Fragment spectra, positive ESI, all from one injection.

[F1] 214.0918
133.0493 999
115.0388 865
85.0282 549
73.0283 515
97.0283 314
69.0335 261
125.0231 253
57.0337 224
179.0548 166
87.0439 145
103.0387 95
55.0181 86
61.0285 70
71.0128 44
[M+NH4]+ of C6H12O7. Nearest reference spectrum Gluconic acid, O=C(O)C(O)C(O)C(O)C(O)CO; the fit is partial, so an isomer is as likely. Compound class: Organic oxygen compounds / Organooxygen compounds. Observed at 89 s.
Peak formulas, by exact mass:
  55.0181 = C3H3O+
  57.0337 = C3H5O+
  61.0285 = C2H5O2+
  69.0335 = C4H5O+
  71.0128 = C3H3O2+
  73.0283 = C3H5O2+
  85.0282 = C4H5O2+
  87.0439 = C4H7O2+
  97.0283 = C5H5O2+
  103.0387 = C4H7O3+
  115.0388 = C5H7O3+ (loss of CH9NO4)
  125.0231 = C6H5O3+ (loss of H11NO4)
  133.0493 = C5H9O4+ (loss of CH7NO3)
  179.0548 = C6H11O6+ (loss of H2O + NH3)

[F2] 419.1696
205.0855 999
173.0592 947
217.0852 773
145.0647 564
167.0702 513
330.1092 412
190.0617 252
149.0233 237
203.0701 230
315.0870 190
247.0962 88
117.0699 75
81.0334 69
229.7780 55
C22H26O8, [M+H]+: syringaresinol or an isomer (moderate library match). COc1cc(C2OCC3C(c4cc(OC)c(O)c(OC)c4)OCC23)cc(OC)c1O. Compound class: Lignans, neolignans and related compounds > Furanoid lignans. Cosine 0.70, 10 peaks. Observed at 538 s.
Peak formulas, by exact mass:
  117.0699 = C9H9+
  145.0647 = C10H9O+
  167.0702 = C9H11O3+
  173.0592 = C11H9O2+
  203.0701 = C12H11O3+
  205.0855 = C12H13O3+
  217.0852 = C13H13O3+
  315.0870 = C17H15O6+

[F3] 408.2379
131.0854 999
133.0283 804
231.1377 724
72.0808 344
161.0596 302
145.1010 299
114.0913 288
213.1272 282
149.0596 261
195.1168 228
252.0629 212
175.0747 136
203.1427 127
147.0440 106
C22H33NO6, [M+H]+: Berkedrimane B or an isomer (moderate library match). CC(=O)NC(C(=O)OC1CCC(C)(C)C2CC=C3C(=O)OCC3(O)C12C)C(C)C. (Organoheterocyclic compounds > Naphthofurans). Observed at 610 s.
Peak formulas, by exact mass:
  72.0808 = C4H10N+
  114.0913 = C6H12NO+
  131.0854 = C10H11+
  133.0283 = C8H5O2+
  145.1010 = C11H13+
  147.0440 = C9H7O2+
  149.0596 = C9H9O2+
  161.0596 = C10H9O2+
  175.0747 = C11H11O2+
  195.1168 = C15H15+
  203.1427 = C14H19O+
  213.1272 = C15H17O+
  231.1377 = C15H19O2+

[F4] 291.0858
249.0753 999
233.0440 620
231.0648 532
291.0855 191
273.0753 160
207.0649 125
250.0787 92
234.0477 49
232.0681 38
Neutral formula C15H14O6 ([M+H]+); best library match Fonsecin, SMILES COc1cc(O)cc2cc3c(c(O)c12)C(=O)CC(C)(O)O3. Belongs to Naphthopyrans. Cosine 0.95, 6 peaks. Observed at 588 s.
Peak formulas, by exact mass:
  207.0649 = C11H11O4+ (loss of C4H4O2)
  231.0648 = C13H11O4+ (loss of C2H4O2)
  233.0440 = C12H9O5+ (loss of C3H6O)
  249.0753 = C13H13O5+ (loss of C2H2O)
  273.0753 = C15H13O5+ (loss of H2O)
  291.0855 = C15H15O6+ (precursor)

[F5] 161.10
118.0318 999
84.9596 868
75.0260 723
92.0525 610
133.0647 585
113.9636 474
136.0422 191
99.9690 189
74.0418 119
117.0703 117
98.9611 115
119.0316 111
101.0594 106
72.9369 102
No confident match or formula. Observed at 441 s.

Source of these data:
The study covers: Bacteria, Fungi
Instrument: Q Exactive Plus
Method: reverse phase LC-MS/MS, Q Exactive Plus
Extract: ethanol swab extract
Material: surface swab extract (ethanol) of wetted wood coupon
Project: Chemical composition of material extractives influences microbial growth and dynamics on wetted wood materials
Tags: metabolomics, built environment, wood
Repository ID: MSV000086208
